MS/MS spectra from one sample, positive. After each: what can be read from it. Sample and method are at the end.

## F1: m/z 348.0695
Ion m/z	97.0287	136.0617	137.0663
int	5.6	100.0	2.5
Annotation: [M+H]+ of C10H14N5O7P: adenosine 5'-monophosphate, Nc1ncnc2c1ncn2C1OC(COP(=O)(O)O)C(O)C1O, or an isomer much like it. Class: Purine nucleotides. Elutes at 121 s. Energy setting: 30.
Peak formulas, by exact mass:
- 97.0287: C5H5O2+
- 136.0617: C5H6N5+
Structure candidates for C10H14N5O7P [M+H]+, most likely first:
- adenosine 5'-monophosphate, Nc1ncnc2c1ncn2C1OC(COP(=O)(O)O)C(O)C1O (41%)
- 2'-Adenylic acid, Nc1ncnc2c1ncn2C1OC(CO)C(O)C1OP(=O)(O)O (5%)
- 3'-AMP, Nc1ncnc2c1ncn2C1OC(CO)C(OP(=O)(O)O)C1O (4%)
- 7-(5-O-phosphono-ribofuranosyl)-7H-purin-2-amine, N=c1nc2ncn(C3OC(COP(=O)(O)O)C(O)C3O)c2c[nH]1 (3%)
- not listed (47%)

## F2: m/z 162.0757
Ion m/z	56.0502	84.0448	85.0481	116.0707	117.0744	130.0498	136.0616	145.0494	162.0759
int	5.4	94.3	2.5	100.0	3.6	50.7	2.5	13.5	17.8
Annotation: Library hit: Glutamic acid gamma methyl ester; C6H11NO4; [M+H]+; COC(=O)CCC(N)C(=O)O. Elutes at 122 s. Energy setting: 30.
Peak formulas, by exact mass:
- 56.0502: C3H6N+
- 84.0448: C4H6NO+ (C2H6O3 lost)
- 116.0707: C5H10NO2+ (CH2O2 lost)
- 130.0498: C5H8NO3+ (CH4O lost)
- 145.0494: C6H9O4+ (NH3 lost)
- 162.0759: C6H12NO4+ (precursor)

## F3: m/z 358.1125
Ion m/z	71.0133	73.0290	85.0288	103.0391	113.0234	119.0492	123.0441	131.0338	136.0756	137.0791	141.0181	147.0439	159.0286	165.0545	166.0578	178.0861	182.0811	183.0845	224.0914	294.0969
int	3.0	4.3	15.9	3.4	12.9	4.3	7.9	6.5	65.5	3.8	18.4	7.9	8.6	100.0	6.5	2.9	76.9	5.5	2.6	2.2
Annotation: The ion is C15H20NO9+. Class: Carboxylic acids and derivatives. Elutes at 123 s. Energy setting: 30.
Peak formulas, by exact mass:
- 73.0290: C3H5O2+
- 85.0288: C4H5O2+
- 113.0234: C5H5O3+
- 119.0492: C8H7O+
- 123.0441: C7H7O2+
- 131.0338: C5H7O4+
- 136.0756: C8H10NO+
- 141.0181: C6H5O4+
- 147.0439: C9H7O2+
- 159.0286: C6H7O5+
- 165.0545: C9H9O3+
- 182.0811: C9H12NO3+

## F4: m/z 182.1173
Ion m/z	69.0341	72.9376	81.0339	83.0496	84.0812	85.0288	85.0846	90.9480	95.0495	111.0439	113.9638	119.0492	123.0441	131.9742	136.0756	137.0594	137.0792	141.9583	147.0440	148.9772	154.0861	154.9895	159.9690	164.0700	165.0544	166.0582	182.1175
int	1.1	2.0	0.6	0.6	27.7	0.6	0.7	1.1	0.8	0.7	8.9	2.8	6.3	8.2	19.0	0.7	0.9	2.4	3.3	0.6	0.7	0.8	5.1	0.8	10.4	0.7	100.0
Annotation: The ion is C10H16NO2+. Elutes at 123 s. Energy setting: 30.
Peak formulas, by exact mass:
- 84.0812: C5H10N+ (C5H6O2 lost)
- 119.0492: C8H7O+ (C2H9NO lost)
- 123.0441: C7H7O2+ (C3H9N lost)
- 136.0756: C8H10NO+ (C2H6O lost)
- 182.1175: C10H16NO2+ (precursor)

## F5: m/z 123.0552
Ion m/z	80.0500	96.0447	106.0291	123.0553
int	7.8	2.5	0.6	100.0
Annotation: Nicotinamide, NC(=O)c1cccnc1; C6H6N2O, [M+H]+. No standard was run. Class: Pyridines and derivatives. Elutes at 124 s. Energy setting: 30.
Peak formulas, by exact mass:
- 80.0500: C5H6N+ (HNCO lost)
- 96.0447: C5H6NO+ (HCN lost)
- 106.0291: C6H4NO+ (NH3 lost)
- 123.0553: C6H7N2O+ (precursor)
Structure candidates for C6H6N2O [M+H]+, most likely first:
- Nicotinamide, NC(=O)c1cccnc1 (91%)
- not listed (9%)

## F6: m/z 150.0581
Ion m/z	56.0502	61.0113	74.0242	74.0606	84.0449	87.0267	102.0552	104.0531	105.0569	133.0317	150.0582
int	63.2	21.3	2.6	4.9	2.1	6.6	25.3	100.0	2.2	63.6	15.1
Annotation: [M+H]+ of Methionine (C5H11NO2S); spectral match. CSCCC(N)C(=O)O. Compound class: Organic acids and derivatives / Carboxylic acids and derivatives. Elutes at 124 s. Energy setting: 30.
Peak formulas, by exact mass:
- 56.0502: C3H6N+ (C2H6O2S lost)
- 61.0113: C2H5S+ (C3H7NO2 lost)
- 74.0242: C2H4NO2+ (C3H8S lost)
- 74.0606: C3H8NO+ (C2H4OS lost)
- 84.0449: C4H6NO+ (CH6OS lost)
- 87.0267: C4H7S+ (CH5NO2 lost)
- 102.0552: C4H8NO2+ (CH4S lost)
- 104.0531: C4H10NS+ (CH2O2 lost)
- 133.0317: C5H9O2S+ (NH3 lost)
- 150.0582: C5H12NO2S+ (precursor)

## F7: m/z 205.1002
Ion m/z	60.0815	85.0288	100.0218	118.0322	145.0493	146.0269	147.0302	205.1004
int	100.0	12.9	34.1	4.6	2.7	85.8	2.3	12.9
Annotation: Tentative composition C8H17N2O2S+. Class: Carboxylic acids and derivatives. Elutes at 124 s. Energy setting: 30.
Peak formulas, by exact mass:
- 60.0815: C3H10N+
- 85.0288: C4H5O2+
- 100.0218: C4H6NS+
- 118.0322: C4H8NOS+ (C4H9NO lost)
- 146.0269: C5H8NO2S+ (C3H9N lost)
- 205.1004: C8H17N2O2S+ (precursor)
Structure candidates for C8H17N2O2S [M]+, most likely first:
- C[N+](C)(C)CC1NC(C(=O)O)CS1 (in silico) (17%)
- not listed (83%)

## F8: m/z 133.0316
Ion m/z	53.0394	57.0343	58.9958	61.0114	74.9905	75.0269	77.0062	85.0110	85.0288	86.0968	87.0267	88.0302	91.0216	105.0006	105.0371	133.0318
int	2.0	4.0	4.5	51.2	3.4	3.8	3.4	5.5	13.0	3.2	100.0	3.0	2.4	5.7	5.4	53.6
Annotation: The ion is C5H9O2S+. Class: Lactones. Elutes at 124 s. Energy setting: 30.
Peak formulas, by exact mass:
- 58.9958: C2H3S+ (C3H6O2 lost)
- 61.0114: C2H5S+ (C3H4O2 lost)
- 85.0110: C4H5S+ (CH4O2 lost)
- 85.0288: C4H5O2+ (CH4S lost)
- 87.0267: C4H7S+ (CH2O2 lost)
- 105.0006: C3H5O2S+ (C2H4 lost)
- 105.0371: C4H9OS+ (CO lost)
- 133.0318: C5H9O2S+ (precursor)

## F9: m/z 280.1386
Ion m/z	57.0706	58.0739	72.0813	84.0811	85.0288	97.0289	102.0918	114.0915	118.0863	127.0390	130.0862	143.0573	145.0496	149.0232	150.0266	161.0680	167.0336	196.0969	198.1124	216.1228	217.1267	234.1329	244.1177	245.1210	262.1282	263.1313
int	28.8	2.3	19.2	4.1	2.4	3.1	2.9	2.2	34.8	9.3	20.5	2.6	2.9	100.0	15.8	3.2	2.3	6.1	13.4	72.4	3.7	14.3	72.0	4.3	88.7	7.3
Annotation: C11H22NO7+; most likely C11H21NO7 as [M+H]+. No structure assigned. Class: Carboxylic acids and derivatives. Elutes at 124 s. Energy setting: 30.
Peak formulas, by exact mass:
- 57.0706: C4H9+
- 72.0813: C4H10N+
- 84.0811: C5H10N+
- 118.0863: C5H12NO2+
- 127.0390: C6H7O3+
- 130.0862: C6H12NO2+
- 149.0232: C8H5O3+
- 196.0969: C10H14NO3+ (CH8O4 lost)
- 198.1124: C10H16NO3+ (CH6O4 lost)
- 216.1228: C10H18NO4+ (CH2O2 + H2O lost)
- 244.1177: C11H18NO5+ (2 H2O lost)
- 262.1282: C11H20NO6+ (H2O lost)

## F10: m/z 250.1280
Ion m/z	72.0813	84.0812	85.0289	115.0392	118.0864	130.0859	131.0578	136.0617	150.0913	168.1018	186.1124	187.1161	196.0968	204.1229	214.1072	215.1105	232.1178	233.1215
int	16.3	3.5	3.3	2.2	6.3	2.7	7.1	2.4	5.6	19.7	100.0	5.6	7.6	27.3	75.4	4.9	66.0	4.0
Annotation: C10H20NO6+; most likely C10H19NO6 as [M+H]+. No structure assigned. Class: Carboxylic acids and derivatives. Elutes at 124 s. Energy setting: 30.
Peak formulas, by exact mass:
- 72.0813: C4H10N+
- 118.0864: C5H12NO2+
- 150.0913: C9H12NO+
- 168.1018: C9H14NO2+ (CH6O4 lost)
- 186.1124: C9H16NO3+ (CH2O2 + H2O lost)
- 196.0968: C10H14NO3+ (3 H2O lost)
- 204.1229: C9H18NO4+ (CH2O2 lost)
- 214.1072: C10H16NO4+ (2 H2O lost)
- 232.1178: C10H18NO5+ (H2O lost)
Structure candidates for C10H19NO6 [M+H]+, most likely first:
- CC(C)C(NCC1(O)OCC(O)C1O)C(=O)O (in silico) (14%)
- CC(C)C(NCC(=O)C(O)C(O)CO)C(=O)O (13%)
- O=C(O)CCCCNCC1(O)OCC(O)C1O (4%)
- not listed (69%)

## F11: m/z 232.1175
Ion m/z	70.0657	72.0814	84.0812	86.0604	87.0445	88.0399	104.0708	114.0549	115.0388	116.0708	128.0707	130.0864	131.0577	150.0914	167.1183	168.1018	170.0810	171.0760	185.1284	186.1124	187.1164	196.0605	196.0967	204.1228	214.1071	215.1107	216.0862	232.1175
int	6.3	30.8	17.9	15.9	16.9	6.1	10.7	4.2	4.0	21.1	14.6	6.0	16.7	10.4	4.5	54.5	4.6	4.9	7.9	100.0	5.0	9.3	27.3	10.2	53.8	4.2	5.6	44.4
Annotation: The ion is C10H18NO5+. Class: Carboxylic acids and derivatives. May be an in-source fragment of F10. Elutes at 125 s. Energy setting: 30.
Peak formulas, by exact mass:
- 70.0657: C4H8N+
- 72.0814: C4H10N+
- 84.0812: C5H10N+
- 86.0604: C4H8NO+
- 87.0445: C4H7O2+
- 88.0399: C3H6NO2+
- 104.0708: C4H10NO2+
- 114.0549: C5H8NO2+
- 115.0388: C5H7O3+
- 116.0708: C5H10NO2+
- 128.0707: C6H10NO2+
- 130.0864: C6H12NO2+
- 150.0914: C9H12NO+ (CH6O4 lost)
- 168.1018: C9H14NO2+ (CH2O2 + H2O lost)
- 170.0810: C8H12NO3+ (C2H6O2 lost)
- 186.1124: C9H16NO3+ (CH2O2 lost)
- 196.0967: C10H14NO3+ (2 H2O lost)
- 204.1228: C9H18NO4+ (CO lost)
- 214.1071: C10H16NO4+ (H2O lost)
- 216.0862: C9H14NO5+ (CH4 lost)
- 232.1175: C10H18NO5+ (precursor)

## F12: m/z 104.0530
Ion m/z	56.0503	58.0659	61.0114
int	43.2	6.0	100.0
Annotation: The ion is C4H10NS+. May be an in-source fragment. Elutes at 125 s. Energy setting: 30.
Peak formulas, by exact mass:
- 56.0503: C3H6N+ (CH4S lost)
- 58.0659: C3H8N+ (CH2S lost)
- 61.0114: C2H5S+ (C2H5N lost)

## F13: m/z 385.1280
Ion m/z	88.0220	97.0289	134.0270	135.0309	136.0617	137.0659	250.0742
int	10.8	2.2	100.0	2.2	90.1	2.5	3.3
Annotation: Putatively S-adenosylhomocysteine (C14H20N6O5S, [M+H]+): Nc1ncnc2c1ncn2C1OC(CSCCC(N)C(=O)O)C(O)C1O. Compound class: 5-deoxyribonucleosides. Elutes at 125 s. Energy setting: 30.
Peak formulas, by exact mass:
- 88.0220: C3H6NS+
- 97.0289: C5H5O2+
- 134.0270: C4H8NO2S+ (piece *SCCC(N)C(=O)O)
- 136.0617: C5H6N5+ protonated adenine
- 250.0742: C9H16NO5S+ (piece *C1OC(CSCCC(N)C(=O)O)C(O)C1O)

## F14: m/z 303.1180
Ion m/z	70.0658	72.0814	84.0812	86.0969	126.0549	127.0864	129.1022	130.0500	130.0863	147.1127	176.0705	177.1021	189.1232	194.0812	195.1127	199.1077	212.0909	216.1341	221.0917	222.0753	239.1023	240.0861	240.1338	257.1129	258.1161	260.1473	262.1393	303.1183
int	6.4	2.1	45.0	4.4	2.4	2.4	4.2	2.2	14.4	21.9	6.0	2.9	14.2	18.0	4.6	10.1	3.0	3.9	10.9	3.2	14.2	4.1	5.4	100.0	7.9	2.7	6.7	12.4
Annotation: C12H19N2O7+; most likely C12H18N2O7 as [M+H]+. No structure assigned. Class: Carboxylic acids and derivatives. Elutes at 126 s. Energy setting: 30.
Peak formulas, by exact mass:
- 70.0658: C4H8N+
- 84.0812: C5H10N+
- 86.0969: C5H12N+
- 129.1022: C6H13N2O+
- 130.0863: C6H12NO2+
- 147.1127: C6H15N2O2+
- 176.0705: C10H10NO2+
- 189.1232: C8H17N2O3+
- 194.0812: C10H12NO3+
- 195.1127: C10H15N2O2+
- 199.1077: C9H15N2O3+
- 221.0917: C11H13N2O3+ (CH6O4 lost)
- 239.1023: C11H15N2O4+ (CH2O2 + H2O lost)
- 240.0861: C11H14NO5+ (CH5NO2 lost)
- 257.1129: C11H17N2O5+ (CH2O2 lost)
- 303.1183: C12H19N2O7+ (precursor)

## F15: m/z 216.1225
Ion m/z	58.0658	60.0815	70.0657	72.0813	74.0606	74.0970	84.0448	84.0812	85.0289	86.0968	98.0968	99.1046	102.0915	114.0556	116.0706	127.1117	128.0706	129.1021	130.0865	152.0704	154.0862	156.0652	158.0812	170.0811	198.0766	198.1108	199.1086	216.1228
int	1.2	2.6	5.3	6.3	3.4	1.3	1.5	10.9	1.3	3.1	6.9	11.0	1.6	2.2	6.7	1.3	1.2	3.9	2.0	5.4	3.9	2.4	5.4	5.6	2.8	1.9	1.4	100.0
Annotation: The ion is C10H18NO4+. Elutes at 126 s. Energy setting: 30.
Peak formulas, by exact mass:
- 58.0658: C3H8N+
- 60.0815: C3H10N+
- 70.0657: C4H8N+
- 72.0813: C4H10N+
- 74.0606: C3H8NO+
- 74.0970: C4H12N+
- 84.0448: C4H6NO+
- 84.0812: C5H10N+
- 85.0289: C4H5O2+
- 86.0968: C5H12N+
- 98.0968: C6H12N+
- 102.0915: C5H12NO+
- 114.0556: C5H8NO2+
- 116.0706: C5H10NO2+
- 127.1117: C8H15O+ (C2H3NO3 lost)
- 128.0706: C6H10NO2+ (C4H8O2 lost)
- 130.0865: C6H12NO2+ (C4H6O2 lost)
- 152.0704: C8H10NO2+ (C2H8O2 lost)
- 154.0862: C8H12NO2+ (C2H6O2 lost)
- 156.0652: C7H10NO3+ (C3H8O lost)
- 158.0812: C7H12NO3+ (C3H6O lost)
- 170.0811: C8H12NO3+ (C2H6O lost)
- 216.1228: C10H18NO4+ (precursor)

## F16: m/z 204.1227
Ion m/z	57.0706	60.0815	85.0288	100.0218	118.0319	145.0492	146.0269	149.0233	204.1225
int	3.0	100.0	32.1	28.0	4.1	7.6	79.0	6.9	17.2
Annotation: The ion is C9H18NO4+. Elutes at 126 s. Energy setting: 30.
Peak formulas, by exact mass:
- 60.0815: C3H10N+
- 85.0288: C4H5O2+
- 145.0492: C6H9O4+ (C3H9N lost)
- 204.1225: C9H18NO4+ (precursor)

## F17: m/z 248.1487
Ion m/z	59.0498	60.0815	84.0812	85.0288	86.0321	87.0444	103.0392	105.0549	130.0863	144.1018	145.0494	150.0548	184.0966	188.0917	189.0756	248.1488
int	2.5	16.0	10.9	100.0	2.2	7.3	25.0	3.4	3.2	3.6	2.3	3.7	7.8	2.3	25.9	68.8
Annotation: Fragments are those of a acylcarnitine. Mass fits CAR 4:0;O, C11H21NO5, as [M+H]+. Elutes at 126 s. Energy setting: 30.
Peak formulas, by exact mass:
- 60.0815: C3H10N+
- 84.0812: C5H10N+
- 85.0288: C4H5O2+
- 87.0444: C4H7O2+
- 103.0392: C4H7O3+
- 184.0966: C9H14NO3+ (C2H8O2 lost)
- 189.0756: C8H13O5+ (C3H9N lost)
- 248.1488: C11H22NO5+ (precursor)

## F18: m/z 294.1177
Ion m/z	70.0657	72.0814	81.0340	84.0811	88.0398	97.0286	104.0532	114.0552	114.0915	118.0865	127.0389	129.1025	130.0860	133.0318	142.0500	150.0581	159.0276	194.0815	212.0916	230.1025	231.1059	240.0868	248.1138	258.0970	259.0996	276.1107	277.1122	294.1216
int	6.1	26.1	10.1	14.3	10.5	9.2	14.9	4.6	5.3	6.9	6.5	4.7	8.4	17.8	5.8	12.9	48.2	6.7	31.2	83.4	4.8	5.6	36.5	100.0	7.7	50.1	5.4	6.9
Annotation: C11H20NO8+; most likely C11H19NO8 as [M+H]+. No structure assigned. Class: Carboxylic acids and derivatives. Elutes at 127 s. Energy setting: 30.
Peak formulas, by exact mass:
- 70.0657: C4H8N+
- 72.0814: C4H10N+
- 81.0340: C5H5O+
- 84.0811: C5H10N+
- 88.0398: C3H6NO2+
- 97.0286: C5H5O2+
- 114.0552: C5H8NO2+
- 114.0915: C6H12NO+
- 118.0865: C5H12NO2+
- 127.0389: C6H7O3+
- 130.0860: C6H12NO2+
- 142.0500: C6H8NO3+
- 194.0815: C10H12NO3+
- 212.0916: C10H14NO4+ (CH6O4 lost)
- 230.1025: C10H16NO5+ (CH2O2 + H2O lost)
- 240.0868: C11H14NO5+ (3 H2O lost)
- 248.1138: C10H18NO6+ (CH2O2 lost)
- 258.0970: C11H16NO6+ (2 H2O lost)
- 294.1216: C11H20NO8+ (precursor)
Structure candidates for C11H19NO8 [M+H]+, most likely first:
- CC(C)C(NC(=O)C1OC(O)C(O)C(O)C1O)C(=O)O (in silico) (13%)
- not listed (87%)

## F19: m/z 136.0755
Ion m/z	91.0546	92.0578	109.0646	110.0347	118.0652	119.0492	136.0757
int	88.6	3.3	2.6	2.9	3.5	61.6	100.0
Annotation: The ion is C8H10NO+. May be an in-source fragment. Elutes at 127 s. Energy setting: 30.
Peak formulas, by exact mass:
- 91.0546: C7H7+ (CH3NO lost)
- 118.0652: C8H8N+ (H2O lost)
- 119.0492: C8H7O+ (NH3 lost)
- 136.0757: C8H10NO+ (precursor)

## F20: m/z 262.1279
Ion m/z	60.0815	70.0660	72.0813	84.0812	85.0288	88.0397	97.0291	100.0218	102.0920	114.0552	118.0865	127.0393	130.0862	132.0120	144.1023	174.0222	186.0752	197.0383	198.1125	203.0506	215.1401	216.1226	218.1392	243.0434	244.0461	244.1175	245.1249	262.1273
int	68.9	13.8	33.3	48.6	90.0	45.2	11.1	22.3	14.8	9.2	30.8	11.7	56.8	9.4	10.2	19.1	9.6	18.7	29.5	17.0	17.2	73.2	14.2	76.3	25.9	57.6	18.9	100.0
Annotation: CAR 4:1;O2, C11H19NO6, [M+H]+; acylcarnitine by its class-specific fragments. The places of the oxygens and of any double bond are not determined. Elutes at 128 s. Energy setting: 30.
Peak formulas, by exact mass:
- 60.0815: C3H10N+
- 70.0660: C4H8N+
- 72.0813: C4H10N+
- 84.0812: C5H10N+
- 85.0288: C4H5O2+
- 88.0397: C3H6NO2+
- 97.0291: C5H5O2+
- 102.0920: C5H12NO+
- 114.0552: C5H8NO2+
- 118.0865: C5H12NO2+
- 127.0393: C6H7O3+
- 130.0862: C6H12NO2+
- 144.1023: C7H14NO2+
- 198.1125: C10H16NO3+ (CH2O2 + H2O lost)
- 216.1226: C10H18NO4+ (CH2O2 lost)
- 218.1392: C10H20NO4+ (CO2 lost)
- 244.1175: C11H18NO5+ (H2O lost)
- 262.1273: C11H20NO6+ (precursor)

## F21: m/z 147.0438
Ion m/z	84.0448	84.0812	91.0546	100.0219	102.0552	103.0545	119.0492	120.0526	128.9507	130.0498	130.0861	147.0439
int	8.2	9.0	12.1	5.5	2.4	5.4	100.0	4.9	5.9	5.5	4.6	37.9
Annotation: The ion is C9H7O2+. May be an in-source fragment. Elutes at 128 s. Energy setting: 30.
Peak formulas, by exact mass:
- 91.0546: C7H7+ (C2O2 lost)
- 103.0545: C8H7+ (CO2 lost)
- 119.0492: C8H7O+ (CO lost)
- 147.0439: C9H7O2+ (precursor)

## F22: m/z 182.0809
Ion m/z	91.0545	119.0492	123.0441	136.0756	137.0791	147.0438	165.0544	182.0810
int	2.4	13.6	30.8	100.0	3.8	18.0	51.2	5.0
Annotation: Neutral formula C9H11NO3 ([M+H]+); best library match Tyrosine, SMILES C(N)(Cc1ccc(O)cc1)C(=O)O. Class: Carboxylic acids and derivatives. Elutes at 129 s. Energy setting: 30.
Peak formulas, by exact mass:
- 91.0545: C7H7+ (C2H5NO3 lost)
- 119.0492: C8H7O+ (CH5NO2 lost)
- 123.0441: C7H7O2+ (C2H5NO lost)
- 136.0756: C8H10NO+ (CH2O2 lost)
- 147.0438: C9H7O2+ (H2O + NH3 lost)
- 165.0544: C9H9O3+ (NH3 lost)
- 182.0810: C9H12NO3+ (precursor)

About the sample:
Sample origin: Mus musculus
Instrument: Thermo Q Exactive Orbitrap
Study design: Mice underwent unilateral renal ischemia-reperfusion (UIR) or sham surgery, then received FG4592 or vehicle daily for 18 days. Kidney metabolomes at day 21 were compared to study the AKI to CKD transition and the effect of FG4592.
Material: kidney
Treatment: sham surgery
Strain: C57BL/6
Time: day 21 after surgery
Method: positive mode
Project: The metabolomic resetting effect of FG4592 in AKI to CKD transition-day 21
